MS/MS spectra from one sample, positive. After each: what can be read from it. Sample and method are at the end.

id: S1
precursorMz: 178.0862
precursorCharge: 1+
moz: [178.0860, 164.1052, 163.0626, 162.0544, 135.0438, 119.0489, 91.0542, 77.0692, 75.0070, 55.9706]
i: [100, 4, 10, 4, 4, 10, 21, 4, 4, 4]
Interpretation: Ion formula C10H12NO2+; adduct and structure open. Eluted at 23 s.
Peaks: 91.0542 C7H7+ (loss of C3H5NO2); 119.0489 C8H7O+ (loss of C2H5NO); 135.0438 C8H7O2+ (loss of C2H5N); 162.0544 C9H8NO2+ (loss of CH4); 163.0626 C9H9NO2+•; 178.0860 C10H12NO2+ (precursor)

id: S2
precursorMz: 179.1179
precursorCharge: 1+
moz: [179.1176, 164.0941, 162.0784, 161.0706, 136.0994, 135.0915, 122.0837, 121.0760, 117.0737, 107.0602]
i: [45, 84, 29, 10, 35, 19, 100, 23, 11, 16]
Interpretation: Ion formula C10H15N2O+; adduct and structure open. Eluted at 37 s.
Peaks: 107.0602 C6H7N2+ (loss of C4H8O); 121.0760 C7H9N2+ (loss of C3H6O); 122.0837 C7H10N2+•; 135.0915 C8H11N2+ (loss of C2H4O); 136.0994 C8H12N2+•; 164.0941 C9H12N2O+•; 179.1176 C10H15N2O+ (precursor)

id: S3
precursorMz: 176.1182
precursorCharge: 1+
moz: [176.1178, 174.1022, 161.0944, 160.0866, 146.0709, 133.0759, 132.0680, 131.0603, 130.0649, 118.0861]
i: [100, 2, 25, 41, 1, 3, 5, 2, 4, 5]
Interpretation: Ion C10H14N3+, likely [M+H]+ of C10H13N3; structure open. Eluted at 38 s.
Candidates for C10H13N3 [M+H]+, with the chance of each: N,N,1-trimethylindazol-6-amine, CN(C)c1ccc2cnn(C)c2c1 0.06; N,N,1-trimethylbenzimidazol-4-amine, CN(C)c1cccc2c1ncn2C 0.04; none of these 0.90
Peaks: 130.0649 C9H8N+ (loss of CH6N2); 131.0603 C8H7N2+ (loss of C2H7N); 132.0680 C8H8N2+•; 133.0759 C8H9N2+ (loss of C2H5N); 160.0866 C9H10N3+ (loss of CH4); 161.0944 C9H11N3+•; 176.1178 C10H14N3+ (precursor)

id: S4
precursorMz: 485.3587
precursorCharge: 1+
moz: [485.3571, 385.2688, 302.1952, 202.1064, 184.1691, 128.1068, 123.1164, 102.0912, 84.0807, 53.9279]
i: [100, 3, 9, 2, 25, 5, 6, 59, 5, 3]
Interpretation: Ion C26H49N2O6+, likely [M+H]+ of C26H48N2O6; structure open. Likely class: Piperidines. Eluted at 38 s.
Candidates for C26H48N2O6 [M+H]+, with the chance of each: CC1(C)CC(OC(=O)CCC(=O)OC2CC(C)(C)N(CCO)C(C)(C)C2)CC(C)(C)N1CCO 0.49; CCON1C(C)(C)CC(OC(=O)CCC(=O)OC2CC(C)(C)N(OCC)C(C)(C)C2)CC1(C)C 0.05; none of these 0.46
Peaks: 84.0807 C5H10N+; 102.0912 C5H12NO+; 123.1164 C9H15+; 128.1068 C7H14NO+; 184.1691 C11H22NO+; 385.2688 C20H37N2O5+; 485.3571 C26H49N2O6+ (precursor)

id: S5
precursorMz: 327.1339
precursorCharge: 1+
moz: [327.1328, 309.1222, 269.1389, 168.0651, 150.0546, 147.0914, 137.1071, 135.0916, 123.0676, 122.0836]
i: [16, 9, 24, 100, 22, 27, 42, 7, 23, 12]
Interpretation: Ion C18H19N2O4+, likely [M+H]+ of C18H18N2O4; structure open. Eluted at 38 s.
Candidates for C18H18N2O4 [M+H]+, with the chance of each: Cc1ccn(CC(=O)N2CCc3ccccc3C2C(=O)O)c(=O)c1 0.10; Cc1cc(C)c(C(=O)N2Cc3ccccc3C(C(=O)O)C2)c(=O)[nH]1 0.05; COc1nc(C)ccc1C(=O)N1CCc2ccccc2C1C(=O)O 0.04; Cc1nc(C2CC2)oc1C(=O)N1Cc2ccccc2CC1C(=O)O 0.03; none of these 0.78
Peaks: 122.0836 C7H10N2+•; 123.0676 C7H9NO+•; 135.0916 C8H11N2+; 137.1071 C8H13N2+; 147.0914 C9H11N2+; 150.0546 C8H8NO2+; 168.0651 C8H10NO3+; 327.1328 C18H19N2O4+ (precursor)

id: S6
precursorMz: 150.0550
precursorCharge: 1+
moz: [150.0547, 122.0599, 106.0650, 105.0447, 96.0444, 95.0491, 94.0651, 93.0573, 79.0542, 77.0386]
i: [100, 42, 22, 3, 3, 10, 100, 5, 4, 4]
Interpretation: Ion formula C8H8NO2+; adduct and structure open. Likely class: Pyridines and derivatives. Possibly formed in the source. Possibly an in-source product of S5. Eluted at 39 s.
Peaks: 94.0651 C6H8N+ (loss of C2O2); 95.0491 C6H7O+ (loss of C2HNO); 106.0650 C7H8N+ (loss of CO2); 122.0599 C7H8NO+ (loss of CO); 150.0547 C8H8NO2+ (precursor)

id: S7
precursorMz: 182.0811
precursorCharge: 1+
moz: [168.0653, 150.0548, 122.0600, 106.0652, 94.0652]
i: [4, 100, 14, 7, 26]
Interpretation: Ion C9H12NO3+, likely [M+H]+ of C9H11NO3; structure open. Eluted at 40 s.
Candidates for C9H11NO3 [M+H]+, with the chance of each: 3-hydroxy-5-(methoxymethyl)-2-methylpyridine-4-carbaldehyde, COCc1cnc(C)c(O)c1C=O 0.13; 1-methoxy-6-methyl-1,3-dihydrofuro[3,4-c]pyridin-7-ol, COC1OCc2cnc(C)c(O)c21 0.07; none of these 0.80
Peaks: 94.0652 C6H8N+ (loss of C3H4O3); 106.0652 C7H8N+ (loss of C2H4O3); 122.0600 C7H8NO+ (loss of C2H4O2); 150.0548 C8H8NO2+ (loss of CH4O)

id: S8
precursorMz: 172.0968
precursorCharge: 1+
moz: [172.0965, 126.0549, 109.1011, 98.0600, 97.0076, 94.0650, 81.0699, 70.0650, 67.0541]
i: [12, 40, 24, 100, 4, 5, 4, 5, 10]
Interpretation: Ion formula C8H14NO3+; adduct and structure open. Eluted at 40 s.
Peaks: 67.0541 C5H7+; 70.0650 C4H8N+; 81.0699 C6H9+ (loss of C2H5NO3); 94.0650 C6H8N+ (loss of C2H6O3); 98.0600 C5H8NO+ (loss of C3H6O2); 126.0549 C6H8NO2+ (loss of C2H6O); 172.0965 C8H14NO3+ (precursor)

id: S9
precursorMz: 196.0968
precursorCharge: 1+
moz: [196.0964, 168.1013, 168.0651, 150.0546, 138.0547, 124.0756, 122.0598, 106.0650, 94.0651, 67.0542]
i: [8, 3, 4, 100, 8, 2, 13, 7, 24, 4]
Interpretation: Ion C10H14NO3+, likely [M+H]+ of C10H13NO3; structure open. Eluted at 40 s.
Peaks: 94.0651 C6H8N+; 106.0650 C7H8N+ (loss of C3H6O3); 122.0598 C7H8NO+ (loss of C3H6O2); 138.0547 C7H8NO2+ (loss of C3H6O); 150.0546 C8H8NO2+ (loss of C2H6O); 196.0964 C10H14NO3+ (precursor)

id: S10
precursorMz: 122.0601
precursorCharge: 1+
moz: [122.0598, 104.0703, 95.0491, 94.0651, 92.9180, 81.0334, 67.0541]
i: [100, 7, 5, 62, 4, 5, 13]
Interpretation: Ion C7H8NO+, likely [M+H]+ of C7H7NO; structure open. Likely class: Benzene and substituted derivatives. Eluted at 42 s.
Candidates for C7H7NO [M+H]+, with the chance of each: Formanilide, O=CNc1ccccc1 0.42; 4-Aminobenzaldehyde, Nc1ccc(C=O)cc1 0.12; none of these 0.46
Peaks: 67.0541 C5H7+ (loss of C2HNO); 81.0334 C5H5O+ (loss of C2H3N); 94.0651 C6H8N+ (loss of CO); 95.0491 C6H7O+ (loss of HCN); 122.0598 C7H8NO+ (precursor)

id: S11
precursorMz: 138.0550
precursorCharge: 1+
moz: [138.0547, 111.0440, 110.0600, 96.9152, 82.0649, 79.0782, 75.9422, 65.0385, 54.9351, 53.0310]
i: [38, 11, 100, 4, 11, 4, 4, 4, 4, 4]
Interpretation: Ion formula C7H8NO2+; adduct and structure open. Eluted at 42 s.
Peaks: 65.0385 C5H5+ (loss of C2H3NO2); 82.0649 C5H8N+ (loss of C2O2); 110.0600 C6H8NO+ (loss of CO); 111.0440 C6H7O2+ (loss of HCN); 138.0547 C7H8NO2+ (precursor)

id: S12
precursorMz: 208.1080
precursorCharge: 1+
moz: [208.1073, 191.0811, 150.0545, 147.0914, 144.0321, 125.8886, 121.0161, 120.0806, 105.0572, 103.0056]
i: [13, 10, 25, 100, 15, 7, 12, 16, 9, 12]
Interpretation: Ion C10H14N3O2+, likely [M+H]+ of C10H13N3O2; structure open. Eluted at 46 s.
Peaks: 120.0806 C8H10N+ (loss of C2H4N2O2); 147.0914 C9H11N2+ (loss of CH3NO2); 150.0545 C8H8NO2+ (loss of C2H6N2); 191.0811 C10H11N2O2+ (loss of NH3); 208.1073 C10H14N3O2+ (precursor)

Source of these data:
Instrument: Thermo Fusion
Run type: standard
Material: metabolite standards
Method: positive ion mode
Title: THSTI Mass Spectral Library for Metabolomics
